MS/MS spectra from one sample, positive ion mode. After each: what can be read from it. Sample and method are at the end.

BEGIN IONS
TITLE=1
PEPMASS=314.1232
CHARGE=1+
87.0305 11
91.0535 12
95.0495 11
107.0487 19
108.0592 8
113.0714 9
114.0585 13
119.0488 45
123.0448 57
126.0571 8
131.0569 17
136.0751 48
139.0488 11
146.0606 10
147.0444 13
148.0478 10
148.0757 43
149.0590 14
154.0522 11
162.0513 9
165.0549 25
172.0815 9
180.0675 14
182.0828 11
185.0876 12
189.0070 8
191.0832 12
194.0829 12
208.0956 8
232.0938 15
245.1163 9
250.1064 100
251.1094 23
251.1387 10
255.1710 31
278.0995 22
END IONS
C14H20NO7+; most likely C14H19NO7 as [M+H]+. No structure assigned. Likely class: Carboxylic acids and derivatives. Elutes at 24 s.
Candidates for C14H19NO7 [M+H]+, with the chance of each: O=C(O)C(Cc1ccc(O)cc1)NCC1(O)OCC(O)C1O (in silico), p=14%; O=C(O)C(Cc1ccc(O)cc1)NCC(=O)C(O)C(O)CO (in silico), p=7%; something else, p=79%
Assigned peaks: 91.0535 C7H7+; 95.0495 C6H7O+; 107.0487 C7H7O+; 119.0488 C8H7O+; 123.0448 C7H7O2+; 136.0751 C8H10NO+; 146.0606 C9H8NO+; 147.0444 C9H7O2+; 148.0757 C9H10NO+; 149.0590 C9H9O2+; 165.0549 C9H9O3+; 250.1064 C13H16NO4+

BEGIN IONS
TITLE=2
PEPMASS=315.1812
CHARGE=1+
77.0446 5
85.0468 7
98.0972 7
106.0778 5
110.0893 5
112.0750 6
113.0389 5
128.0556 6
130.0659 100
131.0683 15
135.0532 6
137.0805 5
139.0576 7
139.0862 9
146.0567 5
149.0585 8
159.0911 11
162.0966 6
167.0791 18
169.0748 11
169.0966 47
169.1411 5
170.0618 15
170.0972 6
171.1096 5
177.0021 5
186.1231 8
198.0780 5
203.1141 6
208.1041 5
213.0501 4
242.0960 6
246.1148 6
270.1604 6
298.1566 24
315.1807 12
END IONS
Best ion formula, uncertain: C17H23N4O2+. Elutes at 45 s.
Assigned peaks: 98.0972 C6H12N+; 112.0750 C6H10NO+; 113.0389 C9H5+; 130.0659 C9H8N+; 139.0862 C7H11N2O+; 159.0911 C10H11N2+; 169.0966 C8H13N2O2+; 186.1231 C8H16N3O2+; 270.1604 C16H20N3O+; 315.1807 C17H23N4O2+ precursor

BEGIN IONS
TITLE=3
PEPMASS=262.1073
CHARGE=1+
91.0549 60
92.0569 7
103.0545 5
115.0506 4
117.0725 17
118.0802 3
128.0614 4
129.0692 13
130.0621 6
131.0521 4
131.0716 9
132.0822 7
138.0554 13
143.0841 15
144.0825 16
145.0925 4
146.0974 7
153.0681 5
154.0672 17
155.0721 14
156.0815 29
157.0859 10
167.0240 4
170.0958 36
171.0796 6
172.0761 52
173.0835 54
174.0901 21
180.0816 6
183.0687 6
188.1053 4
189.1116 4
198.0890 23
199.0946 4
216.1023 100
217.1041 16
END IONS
C14H16NO4+; most likely C14H15NO4 as [M+H]+. No structure assigned. Elutes at 221 s.
Assigned peaks: 91.0549 C7H7+; 103.0545 C8H7+; 129.0692 C10H9+; 138.0554 C7H8NO2+; 146.0974 C10H12N+; 155.0721 C11H9N+•; 156.0815 C11H10N+; 170.0958 C12H12N+; 171.0796 C12H11O+; 172.0761 C11H10NO+; 173.0835 C11H11NO+•; 180.0816 C13H10N+; 198.0890 C10H14O4+•; 216.1023 C13H14NO2+

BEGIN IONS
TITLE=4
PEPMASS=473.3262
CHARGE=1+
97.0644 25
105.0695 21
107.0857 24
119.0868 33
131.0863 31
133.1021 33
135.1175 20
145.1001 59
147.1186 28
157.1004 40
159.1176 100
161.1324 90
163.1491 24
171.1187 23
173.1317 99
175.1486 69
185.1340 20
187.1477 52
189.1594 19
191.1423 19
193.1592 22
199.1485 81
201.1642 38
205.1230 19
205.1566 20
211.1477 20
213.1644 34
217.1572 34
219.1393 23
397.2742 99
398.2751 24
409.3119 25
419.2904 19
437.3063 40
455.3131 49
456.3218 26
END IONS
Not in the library, but it fragments like a known compound (C=C(C)C1CCC2(C(=O)O)CCC3(C)C(CCC4C5(C)CCC(=O)C(C)(C)C5C(O)CC43C)C12) offset by +1.9793 = +O -CH2. So [M+H]+ of C29H44O5. The scaffold is a hypothesis. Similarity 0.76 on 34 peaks. Elutes at 308 s.
Assigned peaks: 97.0644 C6H9O+; 105.0695 C8H9+; 107.0857 C8H11+; 131.0863 C10H11+; 133.1021 C10H13+; 135.1175 C10H15+; 157.1004 C12H13+; 159.1176 C12H15+; 161.1324 C12H17+; 163.1491 C12H19+; 173.1317 C13H17+; 175.1486 C13H19+; 187.1477 C14H19+; 191.1423 C13H19O+; 193.1592 C13H21O+; 199.1485 C15H19+; 201.1642 C15H21+; 213.1644 C16H21+; 409.3119 C28H41O2+; 437.3063 C29H41O3+; 456.3218 C29H44O4+•

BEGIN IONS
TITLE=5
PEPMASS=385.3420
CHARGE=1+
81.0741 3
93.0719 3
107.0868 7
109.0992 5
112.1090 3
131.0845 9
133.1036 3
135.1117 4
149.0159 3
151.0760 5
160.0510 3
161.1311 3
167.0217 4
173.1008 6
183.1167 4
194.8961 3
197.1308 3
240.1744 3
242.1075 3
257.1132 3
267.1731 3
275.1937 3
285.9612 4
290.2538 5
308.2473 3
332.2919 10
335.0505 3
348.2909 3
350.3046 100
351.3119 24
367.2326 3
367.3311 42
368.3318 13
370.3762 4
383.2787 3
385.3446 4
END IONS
Composition C22H45N2O3+; not identified further. Elutes at 309 s.
Assigned peaks: 151.0760 C9H11O2+; 350.3046 C22H40NO2+; 367.3311 C22H43N2O2+; 385.3446 C22H45N2O3+ precursor

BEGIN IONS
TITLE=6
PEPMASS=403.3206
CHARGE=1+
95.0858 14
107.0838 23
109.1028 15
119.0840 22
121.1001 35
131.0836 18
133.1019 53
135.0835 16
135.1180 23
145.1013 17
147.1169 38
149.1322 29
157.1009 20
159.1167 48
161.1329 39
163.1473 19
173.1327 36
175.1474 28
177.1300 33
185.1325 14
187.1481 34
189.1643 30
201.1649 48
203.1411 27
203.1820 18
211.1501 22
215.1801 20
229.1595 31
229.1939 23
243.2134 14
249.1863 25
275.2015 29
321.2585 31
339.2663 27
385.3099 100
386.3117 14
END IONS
Composition C26H43O3+; not identified further. Likely class: Steroids and steroid derivatives. Elutes at 431 s.
Assigned peaks: 95.0858 C7H11+; 133.1019 C10H13+; 145.1013 C11H13+; 147.1169 C11H15+; 149.1322 C11H17+; 157.1009 C12H13+; 159.1167 C12H15+; 161.1329 C12H17+; 163.1473 C12H19+; 173.1327 C13H17+; 175.1474 C13H19+; 185.1325 C14H17+; 187.1481 C14H19+; 189.1643 C14H21+; 215.1801 C16H23+; 229.1595 C16H21O+; 275.2015 C18H27O2+; 321.2585 C24H33+; 385.3099 C26H41O2+

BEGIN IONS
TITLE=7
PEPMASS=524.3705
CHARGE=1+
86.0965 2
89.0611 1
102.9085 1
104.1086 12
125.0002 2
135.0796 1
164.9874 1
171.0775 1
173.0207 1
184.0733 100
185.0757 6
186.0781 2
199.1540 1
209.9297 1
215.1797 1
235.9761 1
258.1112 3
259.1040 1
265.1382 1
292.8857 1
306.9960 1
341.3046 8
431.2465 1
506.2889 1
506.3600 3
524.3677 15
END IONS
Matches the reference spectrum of LPC 18:0: C26H54NO7P, ion [M+H]+. Class: lysophosphatidylcholine. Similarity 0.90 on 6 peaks. Elutes at 433 s.
Assigned peaks: 86.0965 C5H12N+; 125.0002 C2H6O4P+; 184.0733 C5H15NO4P+; 258.1112 C8H21NO6P+; 341.3046 C21H41O3+; 506.3600 C26H53NO6P+; 524.3677 C26H55NO7P+ precursor

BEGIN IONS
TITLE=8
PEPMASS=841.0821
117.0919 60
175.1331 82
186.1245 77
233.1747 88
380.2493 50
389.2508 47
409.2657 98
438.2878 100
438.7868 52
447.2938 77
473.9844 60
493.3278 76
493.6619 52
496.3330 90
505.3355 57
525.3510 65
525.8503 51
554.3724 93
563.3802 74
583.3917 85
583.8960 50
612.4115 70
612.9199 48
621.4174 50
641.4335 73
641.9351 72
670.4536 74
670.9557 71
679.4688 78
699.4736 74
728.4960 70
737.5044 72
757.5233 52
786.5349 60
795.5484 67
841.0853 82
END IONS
Not annotated. Elutes at 622 s.

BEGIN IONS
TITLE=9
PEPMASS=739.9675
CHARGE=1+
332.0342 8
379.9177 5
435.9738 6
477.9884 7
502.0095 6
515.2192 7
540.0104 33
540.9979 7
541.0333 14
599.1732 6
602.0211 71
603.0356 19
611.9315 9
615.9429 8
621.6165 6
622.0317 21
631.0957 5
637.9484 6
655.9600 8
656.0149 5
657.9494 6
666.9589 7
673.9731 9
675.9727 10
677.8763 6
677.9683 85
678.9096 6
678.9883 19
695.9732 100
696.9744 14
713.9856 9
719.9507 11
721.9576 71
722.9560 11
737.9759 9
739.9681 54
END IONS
Level 4: C20H15BrFN7O18 | [M+H]+. Elutes at 752 s.
Assigned peaks: 602.0211 C17H12N7O18+; 603.0356 C19H14FN5O17+•; 622.0317 C17H13FN7O18+; 655.9600 C17H15BrN5O18+; 657.9494 C15H13BrN7O18+; 675.9727 C19H15BrN7O16+; 678.9096 C19H9BrFN4O18+; 721.9576 C20H14BrFN7O17+; 739.9681 C20H16BrFN7O18+ precursor

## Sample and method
Sample origin: Mus musculus
Instrument: impact
Extract: methanol-water (1:1)
Material: caecum tissue
Method: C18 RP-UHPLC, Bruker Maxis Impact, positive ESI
Health: healthy
Dataset: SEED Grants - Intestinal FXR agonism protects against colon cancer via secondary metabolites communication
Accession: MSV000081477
